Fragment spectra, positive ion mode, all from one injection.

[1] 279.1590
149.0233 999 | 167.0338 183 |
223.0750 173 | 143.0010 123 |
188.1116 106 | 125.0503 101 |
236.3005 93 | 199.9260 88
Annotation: C16H23O4+; most likely C16H22O4 as [M+H]+. No structure assigned. (p = 0.96). RT 1524 s. CE 21.
Assigned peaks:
  167.0338 C8H7O4+
  149.0233 C8H5O3+
Candidates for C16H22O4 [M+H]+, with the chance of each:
  Diisobutyl phthalate, CC(C)COC(=O)c1ccccc1C(=O)OCC(C)C (0.18)
  Octyl hydrogen phthalate, CCCCCCCCOC(=O)c1ccccc1C(=O)O (0.05)
  Dibutyl phthalate, CCCCOC(=O)c1ccccc1C(=O)OCCCC (0.04)
  other (0.73)

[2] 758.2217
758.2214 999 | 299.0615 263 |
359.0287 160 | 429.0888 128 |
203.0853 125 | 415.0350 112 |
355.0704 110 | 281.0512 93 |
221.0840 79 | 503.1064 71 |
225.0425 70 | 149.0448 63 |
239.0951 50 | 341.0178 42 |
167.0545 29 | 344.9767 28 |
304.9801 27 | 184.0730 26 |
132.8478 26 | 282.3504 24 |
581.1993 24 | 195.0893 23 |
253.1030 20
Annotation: No annotation. RT 1524 s. CE 21.

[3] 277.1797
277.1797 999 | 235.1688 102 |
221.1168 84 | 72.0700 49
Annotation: The ion is C17H25O3+. (p = 0.93). RT 1528 s. CE 21.
Assigned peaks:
  277.1797 C17H25O3+ (precursor)
  235.1688 C15H23O2+ (C2H2O lost)
  221.1168 C13H17O3+ (C4H8 lost)

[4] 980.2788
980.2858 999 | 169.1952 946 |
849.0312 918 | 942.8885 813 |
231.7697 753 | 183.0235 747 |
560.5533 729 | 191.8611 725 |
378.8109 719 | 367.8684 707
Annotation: No confident match or formula. RT 1534 s. CE 21.

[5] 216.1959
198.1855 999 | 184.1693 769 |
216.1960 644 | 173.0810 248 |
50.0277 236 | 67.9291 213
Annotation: The ion is C12H26NO2+. (p = 0.98). RT 1539 s. CE 21.
Assigned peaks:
  216.1960 C12H26NO2+ (precursor)
  198.1855 C12H24NO+ (H2O lost)
  184.1693 C11H22NO+ (CH4O lost)

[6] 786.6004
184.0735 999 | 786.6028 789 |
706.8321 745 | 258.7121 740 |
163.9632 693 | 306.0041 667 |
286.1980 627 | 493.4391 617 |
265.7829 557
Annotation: PC 36:2, C44H84NO8P, [M+H]+; phosphatidylcholine by its class-specific fragments. Sum composition; the individual chains are not resolved. RT 1540 s. CE 21.
Assigned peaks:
  786.6028 C44H85NO8P+ (precursor)
  493.4391 C28H62O4P+
  184.0735 C5H15NO4P+

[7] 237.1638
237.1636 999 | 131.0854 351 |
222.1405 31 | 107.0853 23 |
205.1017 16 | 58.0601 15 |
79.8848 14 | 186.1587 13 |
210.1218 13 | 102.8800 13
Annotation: The ion is C18H21+. (p = 0.98). RT 1542 s. CE 21.
Assigned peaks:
  237.1636 C18H21+ (precursor)
  131.0854 C10H11+
  107.0853 C8H11+
Candidates, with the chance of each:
  1,1-bis(3,5-dimethylphenyl)ethanol, Cc1cc(C)cc(C(C)(O)c2cc(C)cc(C)c2)c1 as [M+H-H2O]+ (0.08)
  1-[1-(3,5-dimethylphenyl)ethenyl]-3,5-dimethylbenzene, C=C(c1cc(C)cc(C)c1)c1cc(C)cc(C)c1 as [M+H]+ (0.03)
  other (0.89)

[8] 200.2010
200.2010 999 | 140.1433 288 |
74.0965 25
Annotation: The ion is C12H26NO+. (p = 1.00). RT 1545 s. CE 21.
Assigned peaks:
  200.2010 C12H26NO+ (precursor)
  140.1433 C9H18N+ (C3H8O lost)
  74.0965 C4H12N+

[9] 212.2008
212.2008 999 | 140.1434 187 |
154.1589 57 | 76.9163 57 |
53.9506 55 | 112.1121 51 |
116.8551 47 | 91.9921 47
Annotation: The ion is C13H26NO+. (p = 0.91). RT 1561 s. CE 21.
Assigned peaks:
  212.2008 C13H26NO+ (precursor)
  154.1589 C10H20N+ (C3H6O lost)
  140.1434 C9H18N+ (C4H8O lost)
  112.1121 C7H14N+

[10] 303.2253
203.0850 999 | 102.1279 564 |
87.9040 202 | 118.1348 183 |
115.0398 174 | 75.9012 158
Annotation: Unknown. RT 1564 s. CE 21.

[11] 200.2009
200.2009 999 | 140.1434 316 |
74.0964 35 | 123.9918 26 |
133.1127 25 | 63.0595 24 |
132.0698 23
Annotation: The ion is C12H26NO+. (p = 0.96). RT 1572 s. CE 21.
Assigned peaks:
  200.2009 C12H26NO+ (precursor)
  140.1434 C9H18N+ (C3H8O lost)
  74.0964 C4H12N+

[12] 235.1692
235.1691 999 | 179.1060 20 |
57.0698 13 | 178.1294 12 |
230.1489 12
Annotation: The ion is C15H23O2+. (p = 0.99). RT 1577 s. CE 21.
Assigned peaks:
  235.1691 C15H23O2+ (precursor)
  179.1060 C11H15O2+ (C4H8 lost)
  57.0698 C4H9+
Candidates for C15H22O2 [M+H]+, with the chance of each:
  3,5-Di-tert-butylsalicylaldehyde, CC(C)(C)c1cc(C=O)c(O)c(C(C)(C)C)c1 (0.26)
  3,5-Ditert-butyl-4-hydroxybenzaldehyde, CC(C)(C)c1cc(C=O)cc(C(C)(C)C)c1O (0.11)
  other (0.63)

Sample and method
Organism: Homo sapiens; human cytomegalovirus
Mass spectrometer: Thermo Orbitrap Exploris 240
Study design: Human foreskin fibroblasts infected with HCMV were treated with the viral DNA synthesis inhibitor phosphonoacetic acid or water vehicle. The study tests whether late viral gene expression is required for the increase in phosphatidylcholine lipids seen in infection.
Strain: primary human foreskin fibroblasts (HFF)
Time: 72 hours post infection
Material: cultured primary fibroblast cells
Method: positive mode, reversed phase C18
Dose: 100 ug/mL
Treatment: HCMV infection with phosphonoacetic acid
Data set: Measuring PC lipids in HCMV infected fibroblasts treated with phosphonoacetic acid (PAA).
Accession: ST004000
